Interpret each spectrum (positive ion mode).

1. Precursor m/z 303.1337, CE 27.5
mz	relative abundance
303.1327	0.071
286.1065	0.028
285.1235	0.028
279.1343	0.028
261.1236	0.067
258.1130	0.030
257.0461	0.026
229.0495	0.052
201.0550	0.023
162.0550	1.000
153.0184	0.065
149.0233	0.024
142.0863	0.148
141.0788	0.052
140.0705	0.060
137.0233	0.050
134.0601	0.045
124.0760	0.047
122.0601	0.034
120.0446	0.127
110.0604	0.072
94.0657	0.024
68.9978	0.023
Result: Formula only (level 4): C16H18N2O4, [M+H]+.
Fragment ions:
- 110.0604 C6H8NO+
- 120.0446 C7H6NO+
- 124.0760 C7H10NO+
- 134.0601 C8H8NO+
- 137.0233 C7H5O3+
- 140.0705 C7H10NO2+
- 142.0863 C7H12NO2+
- 153.0184 C7H5O4+
- 162.0550 C9H8NO2+
- 229.0495 C13H9O4+ (loss of C3H10N2)
- 261.1236 C14H17N2O3+ (loss of C2H2O)
- 303.1327 C16H19N2O4+ (precursor)

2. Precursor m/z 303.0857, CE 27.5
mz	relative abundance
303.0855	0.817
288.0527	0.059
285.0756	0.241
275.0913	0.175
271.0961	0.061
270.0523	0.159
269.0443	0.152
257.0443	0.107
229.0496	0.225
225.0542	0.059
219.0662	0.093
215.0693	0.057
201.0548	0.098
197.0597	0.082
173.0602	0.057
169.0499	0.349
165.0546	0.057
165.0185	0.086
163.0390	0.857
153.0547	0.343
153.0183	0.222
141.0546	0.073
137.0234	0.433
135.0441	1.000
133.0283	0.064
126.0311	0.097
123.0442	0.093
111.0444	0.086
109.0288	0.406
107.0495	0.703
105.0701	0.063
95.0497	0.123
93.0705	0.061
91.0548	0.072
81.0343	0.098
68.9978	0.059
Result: The ion is C16H15O6+.
Fragment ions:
- 68.9978 C3HO2+
- 81.0343 C5H5O+
- 91.0548 C7H7+
- 93.0705 C7H9+
- 95.0497 C6H7O+
- 105.0701 C8H9+
- 107.0495 C7H7O+
- 109.0288 C6H5O2+
- 111.0444 C6H7O2+
- 123.0442 C7H7O2+
- 133.0283 C8H5O2+
- 135.0441 C8H7O2+
- 137.0234 C7H5O3+
- 141.0546 C7H9O3+
- 153.0183 C7H5O4+
- 153.0547 C8H9O3+
- 163.0390 C9H7O3+
- 165.0185 C8H5O4+
- 165.0546 C9H9O3+
- 169.0499 C8H9O4+
- 173.0602 C11H9O2+
- 197.0597 C13H9O2+
- 201.0548 C12H9O3+
- 219.0662 C12H11O4+ (loss of C4H4O2)
- 225.0542 C14H9O3+ (loss of C2H6O3)
- 229.0496 C13H9O4+ (loss of C3H6O2)
- 257.0443 C14H9O5+ (loss of C2H6O)
- 269.0443 C15H9O5+ (loss of CH6O)
- 270.0523 C15H10O5+•
- 275.0913 C15H15O5+ (loss of CO)
- 285.0756 C16H13O5+ (loss of H2O)
- 303.0855 C16H15O6+ (precursor)

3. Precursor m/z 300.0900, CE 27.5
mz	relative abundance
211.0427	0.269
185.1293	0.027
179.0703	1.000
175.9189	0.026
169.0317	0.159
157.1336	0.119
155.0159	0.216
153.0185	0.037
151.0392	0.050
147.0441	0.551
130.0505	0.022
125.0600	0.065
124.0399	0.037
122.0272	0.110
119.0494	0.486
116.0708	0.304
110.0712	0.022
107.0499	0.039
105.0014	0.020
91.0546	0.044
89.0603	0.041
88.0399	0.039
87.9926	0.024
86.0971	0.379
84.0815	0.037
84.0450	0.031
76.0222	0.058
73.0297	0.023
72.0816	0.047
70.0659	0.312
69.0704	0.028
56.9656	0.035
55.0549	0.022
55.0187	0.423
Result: C13H18NO5S+; most likely C13H17NO5S as [M+H]+. No structure assigned.
Fragment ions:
- 55.0187 C3H3O+
- 70.0659 C4H8N+
- 72.0816 C4H10N+
- 76.0222 C2H6NS+
- 86.0971 C5H12N+
- 89.0603 C4H9O2+
- 91.0546 C7H7+
- 116.0708 C5H10NO2+
- 119.0494 C8H7O+
- 122.0272 C3H8NO2S+
- 125.0600 C7H9O2+
- 147.0441 C9H7O2+
- 151.0392 C8H7O3+
- 155.0159 C7H7O2S+
- 169.0317 C8H9O2S+
- 179.0703 C10H11O3+
- 211.0427 C10H11O3S+ (loss of C3H7NO2)
Structure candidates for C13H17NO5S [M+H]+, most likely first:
- COc1cc(C(=O)CCSCC(N)C(=O)O)ccc1O (in silico) (16%)
- none of these (84%)

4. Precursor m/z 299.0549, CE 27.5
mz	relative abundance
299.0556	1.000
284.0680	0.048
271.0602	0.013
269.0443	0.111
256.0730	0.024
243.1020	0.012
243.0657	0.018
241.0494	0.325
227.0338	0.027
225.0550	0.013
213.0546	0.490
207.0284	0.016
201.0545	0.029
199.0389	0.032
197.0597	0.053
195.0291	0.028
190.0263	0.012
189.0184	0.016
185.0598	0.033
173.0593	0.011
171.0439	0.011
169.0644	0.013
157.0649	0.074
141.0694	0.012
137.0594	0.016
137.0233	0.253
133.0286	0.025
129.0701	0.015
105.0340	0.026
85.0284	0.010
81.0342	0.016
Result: Level 3: related to the [M+H]+ ion of Pseudobaptigenin, O=c1c(-c2ccc3c(c2)OCO3)coc2cc(O)ccc12, with +O (+15.9949 Da). Likely C16H10O6, observed as [M+H]+. The link is tentative. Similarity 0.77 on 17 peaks.
Fragment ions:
- 105.0340 C7H5O+
- 133.0286 C8H5O2+
- 137.0233 C7H5O3+
- 169.0644 C12H9O+
- 171.0439 C11H7O2+
- 185.0598 C12H9O2+
- 197.0597 C13H9O2+
- 199.0389 C12H7O3+
- 213.0546 C13H9O3+ (loss of C3H2O3)
- 225.0550 C14H9O3+ (loss of C2H2O3)
- 241.0494 C14H9O4+ (loss of C2H2O2)
- 243.0657 C14H11O4+ (loss of C2O2)
- 269.0443 C15H9O5+ (loss of CH2O)
- 299.0556 C16H11O6+ (precursor)

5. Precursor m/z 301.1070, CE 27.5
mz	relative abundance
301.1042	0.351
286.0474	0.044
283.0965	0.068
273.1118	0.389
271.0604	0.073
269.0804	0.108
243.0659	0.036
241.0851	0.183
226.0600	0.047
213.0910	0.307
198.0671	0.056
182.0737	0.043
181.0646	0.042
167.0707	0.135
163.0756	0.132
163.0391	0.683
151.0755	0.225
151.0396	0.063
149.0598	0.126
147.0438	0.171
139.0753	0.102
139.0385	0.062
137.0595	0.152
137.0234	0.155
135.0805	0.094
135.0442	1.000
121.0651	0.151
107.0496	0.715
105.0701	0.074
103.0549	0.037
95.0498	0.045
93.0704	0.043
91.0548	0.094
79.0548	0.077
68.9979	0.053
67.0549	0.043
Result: C17H17O5+; most likely C17H16O5 as [M+H]+. No structure assigned. Class: Isoflavonoids.
Fragment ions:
- 67.0549 C5H7+
- 68.9979 C3HO2+
- 79.0548 C6H7+
- 91.0548 C7H7+
- 93.0704 C7H9+
- 95.0498 C6H7O+
- 105.0701 C8H9+
- 107.0496 C7H7O+
- 121.0651 C8H9O+
- 135.0442 C8H7O2+
- 135.0805 C9H11O+
- 137.0234 C7H5O3+
- 137.0595 C8H9O2+
- 139.0385 C7H7O3+
- 139.0753 C8H11O2+
- 147.0438 C9H7O2+
- 149.0598 C9H9O2+
- 151.0396 C8H7O3+
- 151.0755 C9H11O2+
- 163.0391 C9H7O3+
- 163.0756 C10H11O2+
- 167.0707 C9H11O3+
- 181.0646 C13H9O+
- 213.0910 C14H13O2+ (loss of C3H4O3)
- 241.0851 C15H13O3+ (loss of C2H4O2)
- 269.0804 C16H13O4+ (loss of CH4O)
- 271.0604 C15H11O5+ (loss of C2H6)
- 273.1118 C16H17O4+ (loss of CO)
- 283.0965 C17H15O4+ (loss of H2O)
- 301.1042 C17H17O5+ (precursor)
Structure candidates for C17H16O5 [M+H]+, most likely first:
- COc1ccc(C2COc3cc(O)ccc3C2=O)c(OC)c1 (10%)
- none of these (90%)

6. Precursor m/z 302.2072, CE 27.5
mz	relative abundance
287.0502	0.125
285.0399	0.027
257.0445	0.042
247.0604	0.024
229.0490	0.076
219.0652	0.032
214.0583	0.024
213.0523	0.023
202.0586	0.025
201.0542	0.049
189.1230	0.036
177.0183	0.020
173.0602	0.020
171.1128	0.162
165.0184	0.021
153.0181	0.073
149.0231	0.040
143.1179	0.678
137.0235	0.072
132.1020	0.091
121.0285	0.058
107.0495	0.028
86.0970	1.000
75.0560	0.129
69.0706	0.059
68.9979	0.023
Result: C14H28N3O4+; most likely C14H27N3O4 as [M+H]+. No structure assigned.
Fragment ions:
- 69.0706 C5H9+
- 75.0560 C2H7N2O+
- 86.0970 C5H12N+
- 121.0285 C7H5O2+
- 132.1020 C6H14NO2+
- 137.0235 C7H5O3+
- 143.1179 C7H15N2O+
- 149.0231 C8H5O3+
- 153.0181 C7H5O4+
- 171.1128 C8H15N2O2+
Structure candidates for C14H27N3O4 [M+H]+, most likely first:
- Gly-Ile-Ile, CCC(C)C(NC(=O)C(NC(=O)CN)C(C)CC)C(=O)O (17%)
- Gly-Leu-Ile, CCC(C)C(NC(=O)C(CC(C)C)NC(=O)CN)C(=O)O (5%)
- Gly-Ile-Leu, CCC(C)C(NC(=O)CN)C(=O)NC(CC(C)C)C(=O)O (4%)
- none of these (74%)

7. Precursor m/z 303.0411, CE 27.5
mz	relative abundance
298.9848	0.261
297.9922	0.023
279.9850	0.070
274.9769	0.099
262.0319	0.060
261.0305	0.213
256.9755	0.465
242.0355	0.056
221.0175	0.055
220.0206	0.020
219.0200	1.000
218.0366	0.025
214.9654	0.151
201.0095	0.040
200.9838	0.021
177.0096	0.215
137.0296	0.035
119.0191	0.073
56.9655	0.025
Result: No annotation.

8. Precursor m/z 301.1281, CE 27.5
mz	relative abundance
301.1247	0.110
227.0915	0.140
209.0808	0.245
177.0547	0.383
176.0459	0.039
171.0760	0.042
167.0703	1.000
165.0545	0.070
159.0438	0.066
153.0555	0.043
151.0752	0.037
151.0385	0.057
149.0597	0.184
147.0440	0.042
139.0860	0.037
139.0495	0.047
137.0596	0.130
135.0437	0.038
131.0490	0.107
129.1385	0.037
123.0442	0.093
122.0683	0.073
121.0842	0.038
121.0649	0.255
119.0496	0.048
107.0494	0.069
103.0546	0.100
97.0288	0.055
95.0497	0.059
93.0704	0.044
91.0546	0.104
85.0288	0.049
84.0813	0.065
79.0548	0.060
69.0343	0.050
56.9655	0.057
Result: C14H21O7+; most likely C14H20O7 as [M+H]+. No structure assigned.
Fragment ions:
- 69.0343 C4H5O+
- 79.0548 C6H7+
- 85.0288 C4H5O2+
- 91.0546 C7H7+
- 93.0704 C7H9+
- 95.0497 C6H7O+
- 97.0288 C5H5O2+
- 103.0546 C8H7+
- 107.0494 C7H7O+
- 119.0496 C8H7O+
- 121.0649 C8H9O+
- 123.0442 C7H7O2+
- 131.0490 C9H7O+
- 137.0596 C8H9O2+
- 147.0440 C9H7O2+
- 149.0597 C9H9O2+
- 151.0385 C8H7O3+
- 153.0555 C8H9O3+
- 159.0438 C10H7O2+
- 165.0545 C9H9O3+
- 167.0703 C9H11O3+
- 209.0808 C11H13O4+ (loss of C3H8O3)
- 227.0915 C11H15O5+ (loss of C3H6O2)

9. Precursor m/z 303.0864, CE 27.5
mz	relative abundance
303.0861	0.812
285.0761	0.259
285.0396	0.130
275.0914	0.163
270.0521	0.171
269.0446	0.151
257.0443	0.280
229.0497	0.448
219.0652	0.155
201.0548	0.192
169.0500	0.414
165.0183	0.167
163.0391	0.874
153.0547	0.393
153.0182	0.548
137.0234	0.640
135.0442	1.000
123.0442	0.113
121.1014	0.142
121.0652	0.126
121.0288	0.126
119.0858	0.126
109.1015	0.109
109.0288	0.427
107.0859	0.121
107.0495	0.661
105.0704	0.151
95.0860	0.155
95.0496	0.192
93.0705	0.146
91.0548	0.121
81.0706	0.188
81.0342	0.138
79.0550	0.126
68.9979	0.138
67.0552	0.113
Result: The ion is C16H15O6+.
Fragment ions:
- 67.0552 C5H7+
- 68.9979 C3HO2+
- 79.0550 C6H7+
- 81.0342 C5H5O+
- 81.0706 C6H9+
- 91.0548 C7H7+
- 93.0705 C7H9+
- 95.0496 C6H7O+
- 105.0704 C8H9+
- 107.0495 C7H7O+
- 107.0859 C8H11+
- 109.0288 C6H5O2+
- 119.0858 C9H11+
- 121.0288 C7H5O2+
- 121.0652 C8H9O+
- 123.0442 C7H7O2+
- 135.0442 C8H7O2+
- 137.0234 C7H5O3+
- 153.0182 C7H5O4+
- 153.0547 C8H9O3+
- 163.0391 C9H7O3+
- 165.0183 C8H5O4+
- 169.0500 C8H9O4+
- 201.0548 C12H9O3+
- 219.0652 C12H11O4+ (loss of C4H4O2)
- 229.0497 C13H9O4+ (loss of C3H6O2)
- 257.0443 C14H9O5+ (loss of C2H6O)
- 269.0446 C15H9O5+ (loss of CH6O)
- 270.0521 C15H10O5+•
- 275.0914 C15H15O5+ (loss of CO)
- 285.0761 C16H13O5+ (loss of H2O)
- 303.0861 C16H15O6+ (precursor)

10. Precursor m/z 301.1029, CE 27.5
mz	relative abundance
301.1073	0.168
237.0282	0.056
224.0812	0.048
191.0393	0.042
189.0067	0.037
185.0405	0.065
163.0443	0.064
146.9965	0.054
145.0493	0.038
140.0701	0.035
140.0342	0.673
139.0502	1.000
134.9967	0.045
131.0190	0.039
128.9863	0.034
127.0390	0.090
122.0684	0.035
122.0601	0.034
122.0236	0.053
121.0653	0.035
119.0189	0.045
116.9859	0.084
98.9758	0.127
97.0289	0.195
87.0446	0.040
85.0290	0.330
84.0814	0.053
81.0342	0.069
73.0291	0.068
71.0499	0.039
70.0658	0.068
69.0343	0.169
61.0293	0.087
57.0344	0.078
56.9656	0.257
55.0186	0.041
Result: C12H17N2O7+; most likely C12H16N2O7 as [M+H]+. No structure assigned.
Fragment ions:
- 55.0186 C3H3O+
- 57.0344 C3H5O+
- 61.0293 C2H5O2+
- 69.0343 C4H5O+
- 70.0658 C4H8N+
- 73.0291 C3H5O2+
- 81.0342 C5H5O+
- 84.0814 C5H10N+
- 85.0290 C4H5O2+
- 87.0446 C4H7O2+
- 97.0289 C5H5O2+
- 122.0236 C6H4NO2+
- 127.0390 C6H7O3+
- 139.0502 C6H7N2O2+
- 140.0342 C6H6NO3+
- 185.0405 C3H9N2O7+

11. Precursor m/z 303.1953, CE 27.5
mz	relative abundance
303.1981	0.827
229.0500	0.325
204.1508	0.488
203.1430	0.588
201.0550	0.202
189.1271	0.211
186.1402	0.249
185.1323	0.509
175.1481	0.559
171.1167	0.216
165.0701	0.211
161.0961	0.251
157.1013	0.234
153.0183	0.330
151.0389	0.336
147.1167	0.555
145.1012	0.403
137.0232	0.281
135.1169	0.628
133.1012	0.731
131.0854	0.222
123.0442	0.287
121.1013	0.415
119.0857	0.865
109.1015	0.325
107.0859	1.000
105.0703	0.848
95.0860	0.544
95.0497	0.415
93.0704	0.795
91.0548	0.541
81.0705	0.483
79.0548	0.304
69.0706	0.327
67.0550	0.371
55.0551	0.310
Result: The ion is C19H27O3+.
Fragment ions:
- 55.0551 C4H7+
- 67.0550 C5H7+
- 69.0706 C5H9+
- 79.0548 C6H7+
- 81.0705 C6H9+
- 91.0548 C7H7+
- 93.0704 C7H9+
- 95.0497 C6H7O+
- 95.0860 C7H11+
- 105.0703 C8H9+
- 107.0859 C8H11+
- 109.1015 C8H13+
- 119.0857 C9H11+
- 121.1013 C9H13+
- 123.0442 C7H7O2+
- 131.0854 C10H11+
- 133.1012 C10H13+
- 135.1169 C10H15+
- 137.0232 C7H5O3+
- 145.1012 C11H13+
- 147.1167 C11H15+
- 151.0389 C8H7O3+
- 157.1013 C12H13+
- 161.0961 C11H13O+
- 165.0701 C13H9+
- 171.1167 C13H15+
- 175.1481 C13H19+
- 185.1323 C14H17+
- 186.1402 C14H18+•
- 189.1271 C13H17O+
- 203.1430 C14H19O+
- 204.1508 C14H20O+•
- 303.1981 C19H27O3+ (precursor)

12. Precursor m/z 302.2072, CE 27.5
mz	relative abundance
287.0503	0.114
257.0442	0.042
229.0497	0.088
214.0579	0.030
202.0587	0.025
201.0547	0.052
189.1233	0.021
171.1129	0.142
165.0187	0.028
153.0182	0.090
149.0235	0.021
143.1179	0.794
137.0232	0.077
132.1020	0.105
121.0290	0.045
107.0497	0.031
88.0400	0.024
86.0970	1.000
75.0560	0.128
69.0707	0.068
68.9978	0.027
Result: C14H28N3O4+; most likely C14H27N3O4 as [M+H]+. No structure assigned.
Fragment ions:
- 69.0707 C5H9+
- 75.0560 C2H7N2O+
- 86.0970 C5H12N+
- 121.0290 C7H5O2+
- 132.1020 C6H14NO2+
- 137.0232 C7H5O3+
- 143.1179 C7H15N2O+
- 153.0182 C7H5O4+
- 171.1129 C8H15N2O2+
Structure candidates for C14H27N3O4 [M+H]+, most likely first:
- Gly-Ile-Ile, CCC(C)C(NC(=O)C(NC(=O)CN)C(C)CC)C(=O)O (17%)
- Gly-Leu-Ile, CCC(C)C(NC(=O)C(CC(C)C)NC(=O)CN)C(=O)O (5%)
- Gly-Ile-Leu, CCC(C)C(NC(=O)CN)C(=O)NC(CC(C)C)C(=O)O (4%)
- none of these (74%)

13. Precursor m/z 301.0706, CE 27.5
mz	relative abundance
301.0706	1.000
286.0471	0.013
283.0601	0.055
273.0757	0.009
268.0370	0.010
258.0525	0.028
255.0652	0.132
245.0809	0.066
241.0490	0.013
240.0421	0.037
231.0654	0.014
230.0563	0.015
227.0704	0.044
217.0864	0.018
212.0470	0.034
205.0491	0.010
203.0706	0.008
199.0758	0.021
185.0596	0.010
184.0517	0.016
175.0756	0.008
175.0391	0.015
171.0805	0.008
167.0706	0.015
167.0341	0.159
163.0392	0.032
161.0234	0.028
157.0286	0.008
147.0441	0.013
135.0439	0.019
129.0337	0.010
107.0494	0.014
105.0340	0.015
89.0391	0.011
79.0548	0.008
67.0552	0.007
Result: The ion is C16H13O6+.
Fragment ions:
- 67.0552 C5H7+
- 79.0548 C6H7+
- 89.0391 C7H5+
- 105.0340 C7H5O+
- 107.0494 C7H7O+
- 129.0337 C9H5O+
- 135.0439 C8H7O2+
- 147.0441 C9H7O2+
- 161.0234 C9H5O3+
- 163.0392 C9H7O3+
- 167.0341 C8H7O4+
- 171.0805 C12H11O+
- 175.0391 C10H7O3+
- 184.0517 C12H8O2+•
- 185.0596 C12H9O2+
- 199.0758 C13H11O2+
- 203.0706 C12H11O3+ (loss of C4H2O3)
- 205.0491 C11H9O4+ (loss of C5H4O2)
- 212.0470 C13H8O3+•
- 217.0864 C13H13O3+ (loss of C3O3)
- 227.0704 C14H11O3+ (loss of C2H2O3)
- 231.0654 C13H11O4+ (loss of C3H2O2)
- 240.0421 C14H8O4+•
- 241.0490 C14H9O4+ (loss of C2H4O2)
- 245.0809 C14H13O4+ (loss of C2O2)
- 255.0652 C15H11O4+ (loss of CH2O2)
- 258.0525 C14H10O5+•
- 273.0757 C15H13O5+ (loss of CO)
- 283.0601 C16H11O5+ (loss of H2O)
- 301.0706 C16H13O6+ (precursor)

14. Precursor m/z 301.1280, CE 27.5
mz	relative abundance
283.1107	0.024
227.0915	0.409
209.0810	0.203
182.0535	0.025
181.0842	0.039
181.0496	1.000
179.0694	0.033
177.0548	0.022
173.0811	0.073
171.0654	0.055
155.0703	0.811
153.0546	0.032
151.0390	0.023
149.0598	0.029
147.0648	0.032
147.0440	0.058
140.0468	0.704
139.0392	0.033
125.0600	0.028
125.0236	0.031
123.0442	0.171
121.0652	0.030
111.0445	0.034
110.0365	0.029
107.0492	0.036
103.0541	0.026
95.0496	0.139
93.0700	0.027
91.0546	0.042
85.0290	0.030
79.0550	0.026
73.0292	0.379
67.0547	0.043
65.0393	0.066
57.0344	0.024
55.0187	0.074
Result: C14H21O7+; most likely C14H20O7 as [M+H]+. No structure assigned. Class: Organooxygen compounds.
Fragment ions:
- 55.0187 C3H3O+
- 65.0393 C5H5+
- 67.0547 C5H7+
- 73.0292 C3H5O2+
- 91.0546 C7H7+
- 95.0496 C6H7O+
- 123.0442 C7H7O2+
- 140.0468 C7H8O3+•
- 147.0440 C9H7O2+
- 155.0703 C8H11O3+
- 171.0654 C8H11O4+
- 173.0811 C8H13O4+
- 181.0496 C9H9O4+
- 209.0810 C11H13O4+ (loss of C3H8O3)
- 227.0915 C11H15O5+ (loss of C3H6O2)
Structure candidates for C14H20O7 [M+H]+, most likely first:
- COc1cc(C(=O)CCO)cc(OC)c1OC(CO)CO (in silico) (8%)
- COc1cc(C(=O)CCOCC(O)CO)cc(OC)c1O (in silico) (6%)
- none of these (86%)

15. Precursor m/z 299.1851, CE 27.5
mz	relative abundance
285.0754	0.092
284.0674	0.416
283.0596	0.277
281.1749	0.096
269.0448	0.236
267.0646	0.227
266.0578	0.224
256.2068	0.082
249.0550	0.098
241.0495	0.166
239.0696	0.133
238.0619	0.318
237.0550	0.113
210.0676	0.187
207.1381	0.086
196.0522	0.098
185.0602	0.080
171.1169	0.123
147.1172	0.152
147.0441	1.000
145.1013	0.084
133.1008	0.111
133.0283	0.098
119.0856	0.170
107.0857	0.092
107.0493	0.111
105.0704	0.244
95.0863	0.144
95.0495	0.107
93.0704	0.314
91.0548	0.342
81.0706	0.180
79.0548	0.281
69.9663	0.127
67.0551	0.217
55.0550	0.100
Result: The ion is C16H27O5+.
Fragment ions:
- 55.0550 C4H7+
- 67.0551 C5H7+
- 79.0548 C6H7+
- 81.0706 C6H9+
- 91.0548 C7H7+
- 93.0704 C7H9+
- 95.0495 C6H7O+
- 95.0863 C7H11+
- 105.0704 C8H9+
- 107.0493 C7H7O+
- 107.0857 C8H11+
- 119.0856 C9H11+
- 133.0283 C8H5O2+
- 133.1008 C10H13+
- 145.1013 C11H13+
- 147.0441 C9H7O2+
- 147.1172 C11H15+
- 171.1169 C13H15+
- 207.1381 C13H19O2+ (loss of C3H8O3)
- 281.1749 C16H25O4+ (loss of H2O)

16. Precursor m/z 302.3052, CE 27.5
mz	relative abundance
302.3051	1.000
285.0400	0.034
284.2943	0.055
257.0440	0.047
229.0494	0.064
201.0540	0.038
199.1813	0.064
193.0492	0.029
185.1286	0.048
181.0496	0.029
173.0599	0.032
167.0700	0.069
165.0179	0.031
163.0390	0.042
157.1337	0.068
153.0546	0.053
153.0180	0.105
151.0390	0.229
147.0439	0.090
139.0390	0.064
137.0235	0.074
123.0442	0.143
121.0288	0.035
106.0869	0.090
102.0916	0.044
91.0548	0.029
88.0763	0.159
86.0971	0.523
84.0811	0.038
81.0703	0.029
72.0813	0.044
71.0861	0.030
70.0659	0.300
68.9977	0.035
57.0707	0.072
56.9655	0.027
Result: The ion is C18H40NO2+.
Fragment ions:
- 57.0707 C4H9+
- 70.0659 C4H8N+
- 71.0861 C5H11+
- 72.0813 C4H10N+
- 81.0703 C6H9+
- 84.0811 C5H10N+
- 86.0971 C5H12N+
- 88.0763 C4H10NO+
- 102.0916 C5H12NO+
- 106.0869 C4H12NO2+
- 284.2943 C18H38NO+ (loss of H2O)
- 302.3051 C18H40NO2+ (precursor)
Structure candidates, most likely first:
- 2,2'-(Tetradecylimino)diethanol, CCCCCCCCCCCCCCN(CCO)CCO as [M+H]+ (14%)
- stearic acid, CCCCCCCCCCCCCCCCCC(=O)O as [M+NH4]+ (6%)
- none of these (80%)

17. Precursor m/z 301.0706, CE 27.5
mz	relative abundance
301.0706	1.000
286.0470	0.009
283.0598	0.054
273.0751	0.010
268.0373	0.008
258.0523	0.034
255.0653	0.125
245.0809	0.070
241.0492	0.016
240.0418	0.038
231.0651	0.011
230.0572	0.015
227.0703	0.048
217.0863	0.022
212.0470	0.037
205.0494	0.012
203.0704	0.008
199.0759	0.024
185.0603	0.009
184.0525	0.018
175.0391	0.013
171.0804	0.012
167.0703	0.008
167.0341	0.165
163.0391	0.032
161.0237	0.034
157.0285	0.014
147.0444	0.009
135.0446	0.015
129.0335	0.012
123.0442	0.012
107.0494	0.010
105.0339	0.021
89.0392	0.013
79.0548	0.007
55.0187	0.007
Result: The ion is C16H13O6+.
Fragment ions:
- 55.0187 C3H3O+
- 79.0548 C6H7+
- 89.0392 C7H5+
- 105.0339 C7H5O+
- 107.0494 C7H7O+
- 123.0442 C7H7O2+
- 129.0335 C9H5O+
- 135.0446 C8H7O2+
- 147.0444 C9H7O2+
- 161.0237 C9H5O3+
- 163.0391 C9H7O3+
- 167.0341 C8H7O4+
- 171.0804 C12H11O+
- 175.0391 C10H7O3+
- 184.0525 C12H8O2+•
- 185.0603 C12H9O2+
- 199.0759 C13H11O2+
- 203.0704 C12H11O3+ (loss of C4H2O3)
- 205.0494 C11H9O4+ (loss of C5H4O2)
- 212.0470 C13H8O3+•
- 217.0863 C13H13O3+ (loss of C3O3)
- 227.0703 C14H11O3+ (loss of C2H2O3)
- 231.0651 C13H11O4+ (loss of C3H2O2)
- 240.0418 C14H8O4+•
- 241.0492 C14H9O4+ (loss of C2H4O2)
- 245.0809 C14H13O4+ (loss of C2O2)
- 255.0653 C15H11O4+ (loss of CH2O2)
- 258.0523 C14H10O5+•
- 273.0751 C15H13O5+ (loss of CO)
- 283.0598 C16H11O5+ (loss of H2O)
- 301.0706 C16H13O6+ (precursor)

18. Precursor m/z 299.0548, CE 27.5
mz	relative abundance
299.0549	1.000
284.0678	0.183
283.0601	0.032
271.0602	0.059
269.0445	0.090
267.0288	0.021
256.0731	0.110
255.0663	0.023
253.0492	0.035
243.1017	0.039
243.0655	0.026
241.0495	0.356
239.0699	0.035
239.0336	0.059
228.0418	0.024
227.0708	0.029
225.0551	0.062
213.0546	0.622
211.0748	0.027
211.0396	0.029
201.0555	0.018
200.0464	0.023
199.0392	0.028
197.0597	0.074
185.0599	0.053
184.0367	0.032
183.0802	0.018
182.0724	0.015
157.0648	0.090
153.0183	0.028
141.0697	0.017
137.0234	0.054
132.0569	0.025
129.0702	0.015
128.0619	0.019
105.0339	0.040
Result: The ion is C16H11O6+.
Fragment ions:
- 105.0339 C7H5O+
- 137.0234 C7H5O3+
- 153.0183 C7H5O4+
- 185.0599 C12H9O2+
- 197.0597 C13H9O2+
- 199.0392 C12H7O3+
- 211.0396 C13H7O3+ (loss of C3H4O3)
- 211.0748 C14H11O2+ (loss of C2O4)
- 213.0546 C13H9O3+ (loss of C3H2O3)
- 225.0551 C14H9O3+ (loss of C2H2O3)
- 227.0708 C14H11O3+ (loss of C2O3)
- 241.0495 C14H9O4+ (loss of C2H2O2)
- 243.0655 C14H11O4+ (loss of C2O2)
- 253.0492 C15H9O4+ (loss of CH2O2)
- 269.0445 C15H9O5+ (loss of CH2O)
- 271.0602 C15H11O5+ (loss of CO)
- 299.0549 C16H11O6+ (precursor)

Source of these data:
Source given for the study: Indigofera bungeana
MS platform: Q Exactive
Project: Reference metabolome of Indigofera bungeana, several tissues, redundant spectra removed
